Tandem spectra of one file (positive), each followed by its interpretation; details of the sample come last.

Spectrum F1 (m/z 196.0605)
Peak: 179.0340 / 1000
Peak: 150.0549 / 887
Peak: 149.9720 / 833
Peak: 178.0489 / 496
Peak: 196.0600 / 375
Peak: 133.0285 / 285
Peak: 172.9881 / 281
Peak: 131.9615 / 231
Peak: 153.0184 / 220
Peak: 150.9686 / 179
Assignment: Composition C9H10NO4+; not identified further. Collision energy 27.5.
Peaks:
- 133.0285 C8H5O2+
- 150.0549 C8H8NO2+
- 153.0184 C7H5O4+
- 179.0340 C9H7O4+
- 196.0600 precursor

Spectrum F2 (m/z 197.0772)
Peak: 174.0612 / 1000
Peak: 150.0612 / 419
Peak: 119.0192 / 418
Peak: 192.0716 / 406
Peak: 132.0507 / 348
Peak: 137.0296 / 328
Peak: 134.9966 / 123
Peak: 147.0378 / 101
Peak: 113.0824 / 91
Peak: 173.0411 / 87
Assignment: No annotation. Collision energy 27.5.

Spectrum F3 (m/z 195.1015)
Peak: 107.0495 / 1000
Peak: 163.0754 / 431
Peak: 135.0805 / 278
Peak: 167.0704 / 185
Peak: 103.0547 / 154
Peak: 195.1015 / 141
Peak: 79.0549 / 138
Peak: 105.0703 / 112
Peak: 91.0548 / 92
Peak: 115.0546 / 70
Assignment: Composition C11H15O3+; not identified further. Collision energy 27.5.
Chance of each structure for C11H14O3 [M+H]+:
- 2,6-Dimethoxy-4-(1-propenyl)phenol, CC=Cc1cc(OC)c(O)c(OC)c1, p=0.15
- none of these, p=0.85
Peaks:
- 79.0549 C6H7+
- 91.0548 C7H7+
- 103.0547 C8H7+
- 105.0703 C8H9+
- 107.0495 C7H7O+
- 115.0546 C9H7+
- 135.0805 C9H11O+
- 163.0754 C10H11O2+
- 167.0704 C9H11O3+
- 195.1015 precursor

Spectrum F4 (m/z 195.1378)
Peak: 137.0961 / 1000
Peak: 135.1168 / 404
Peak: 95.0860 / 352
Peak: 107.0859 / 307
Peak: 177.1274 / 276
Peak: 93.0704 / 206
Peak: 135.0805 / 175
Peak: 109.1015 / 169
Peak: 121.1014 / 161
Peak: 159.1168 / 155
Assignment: Composition C12H19O2+; not identified further. Collision energy 27.5.
Peaks:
- 93.0704 C7H9+
- 95.0860 C7H11+
- 107.0859 C8H11+
- 109.1015 C8H13+
- 121.1014 C9H13+
- 135.0805 C9H11O+
- 135.1168 C10H15+
- 137.0961 C9H13O+
- 159.1168 C12H15+
- 177.1274 C12H17O+

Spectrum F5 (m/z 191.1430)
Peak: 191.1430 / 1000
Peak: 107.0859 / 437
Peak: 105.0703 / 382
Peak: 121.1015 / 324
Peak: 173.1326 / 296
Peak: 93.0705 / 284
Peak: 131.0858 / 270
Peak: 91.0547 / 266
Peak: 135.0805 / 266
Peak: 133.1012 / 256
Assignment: Composition C13H19O+; not identified further. Collision energy 27.5.
Peaks:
- 91.0547 C7H7+
- 93.0705 C7H9+
- 105.0703 C8H9+
- 107.0859 C8H11+
- 121.1015 C9H13+
- 131.0858 C10H11+
- 133.1012 C10H13+
- 135.0805 C9H11O+
- 173.1326 C13H17+
- 191.1430 precursor

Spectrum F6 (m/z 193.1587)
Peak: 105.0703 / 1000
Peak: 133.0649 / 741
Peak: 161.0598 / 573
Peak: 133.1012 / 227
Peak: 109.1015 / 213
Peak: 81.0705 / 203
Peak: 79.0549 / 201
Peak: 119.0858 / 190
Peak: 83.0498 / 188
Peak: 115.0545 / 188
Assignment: Composition C13H21O+; not identified further. Collision energy 27.5.
Peaks:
- 79.0549 C6H7+
- 81.0705 C6H9+
- 83.0498 C5H7O+
- 105.0703 C8H9+
- 109.1015 C8H13+
- 119.0858 C9H11+
- 133.1012 C10H13+

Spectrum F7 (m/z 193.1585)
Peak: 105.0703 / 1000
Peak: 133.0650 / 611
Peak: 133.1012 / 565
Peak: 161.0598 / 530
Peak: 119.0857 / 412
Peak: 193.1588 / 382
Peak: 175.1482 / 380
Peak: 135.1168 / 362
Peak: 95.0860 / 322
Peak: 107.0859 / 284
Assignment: Composition C13H21O+; not identified further. Collision energy 27.5.
Peaks:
- 95.0860 C7H11+
- 105.0703 C8H9+
- 107.0859 C8H11+
- 119.0857 C9H11+
- 133.1012 C10H13+
- 135.1168 C10H15+
- 175.1482 C13H19+
- 193.1588 precursor

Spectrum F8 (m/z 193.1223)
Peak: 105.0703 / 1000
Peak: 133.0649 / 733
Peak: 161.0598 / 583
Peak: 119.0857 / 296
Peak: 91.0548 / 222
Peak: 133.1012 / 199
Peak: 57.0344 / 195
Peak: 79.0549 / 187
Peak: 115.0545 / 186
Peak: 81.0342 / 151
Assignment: Composition C12H17O2+; not identified further. Collision energy 27.5.
Peaks:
- 57.0344 C3H5O+
- 79.0549 C6H7+
- 81.0342 C5H5O+
- 91.0548 C7H7+
- 105.0703 C8H9+
- 115.0545 C9H7+
- 119.0857 C9H11+
- 133.0649 C9H9O+
- 133.1012 C10H13+

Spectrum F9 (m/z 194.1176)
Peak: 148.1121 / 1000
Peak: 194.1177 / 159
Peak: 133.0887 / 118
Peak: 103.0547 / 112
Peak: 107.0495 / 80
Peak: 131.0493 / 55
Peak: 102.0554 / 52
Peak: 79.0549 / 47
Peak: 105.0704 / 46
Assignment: Ion C11H16NO2+, likely [M+H]+ of C11H15NO2; structure open. Likely class: Carboxylic acids and derivatives. Collision energy 27.5.
Chance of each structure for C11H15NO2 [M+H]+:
- N,N-Dimethyl-phenylalanine, CN(C)C(Cc1ccccc1)C(=O)O, p=0.35
- none of these, p=0.65
Peaks:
- 79.0549 C6H7+
- 102.0554 C4H8NO2+
- 103.0547 C8H7+
- 105.0704 C8H9+
- 107.0495 C7H7O+
- 131.0493 C9H7O+
- 148.1121 C10H14N+
- 194.1177 precursor

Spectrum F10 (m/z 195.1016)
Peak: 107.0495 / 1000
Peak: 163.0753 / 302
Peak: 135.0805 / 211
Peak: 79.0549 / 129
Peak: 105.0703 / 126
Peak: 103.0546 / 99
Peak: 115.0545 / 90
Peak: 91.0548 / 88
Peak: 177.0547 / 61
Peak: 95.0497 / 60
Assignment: Ion C11H15O3+, likely [M+H]+ of C11H14O3; structure open. Likely class: Phenols. Collision energy 27.5.
Chance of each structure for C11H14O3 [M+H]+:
- 2,6-Dimethoxy-4-(1-propenyl)phenol, CC=Cc1cc(OC)c(O)c(OC)c1, p=0.32
- 2,4-dimethoxy-6-[(E)-prop-1-enyl]phenol, CC=Cc1cc(OC)cc(OC)c1O, p=0.04
- none of these, p=0.64
Peaks:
- 79.0549 C6H7+
- 91.0548 C7H7+
- 95.0497 C6H7O+
- 103.0546 C8H7+
- 105.0703 C8H9+
- 107.0495 C7H7O+
- 115.0545 C9H7+
- 135.0805 C9H11O+
- 163.0753 C10H11O2+

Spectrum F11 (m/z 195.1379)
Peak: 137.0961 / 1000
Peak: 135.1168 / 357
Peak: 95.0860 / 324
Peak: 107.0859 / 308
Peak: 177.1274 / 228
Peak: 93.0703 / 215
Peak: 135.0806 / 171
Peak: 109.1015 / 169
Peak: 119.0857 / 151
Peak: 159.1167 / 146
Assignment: Composition C12H19O2+; not identified further. Collision energy 27.5.
Peaks:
- 93.0703 C7H9+
- 95.0860 C7H11+
- 107.0859 C8H11+
- 109.1015 C8H13+
- 119.0857 C9H11+
- 135.0806 C9H11O+
- 135.1168 C10H15+
- 137.0961 C9H13O+
- 159.1167 C12H15+
- 177.1274 C12H17O+

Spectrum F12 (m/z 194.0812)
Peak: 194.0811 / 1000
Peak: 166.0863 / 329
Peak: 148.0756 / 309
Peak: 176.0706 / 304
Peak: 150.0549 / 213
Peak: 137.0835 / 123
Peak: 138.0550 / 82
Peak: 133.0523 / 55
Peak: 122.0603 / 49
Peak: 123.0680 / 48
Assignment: Ion C10H12NO3+, likely [M+H]+ of C10H11NO3; structure open. Collision energy 27.5.
Peaks:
- 122.0603 C7H8NO+
- 123.0680 C7H9NO+•
- 133.0523 C8H7NO+•
- 137.0835 C8H11NO+•
- 138.0550 C7H8NO2+
- 148.0756 C9H10NO+
- 150.0549 C8H8NO2+
- 166.0863 C9H12NO2+
- 176.0706 C10H10NO2+
- 194.0811 precursor

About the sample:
Species named by the depositors: Triadica sebifera
Acquired on: Q Exactive
Project: Reference metabolome of Triadica sebifera, several tissues, redundant spectra removed
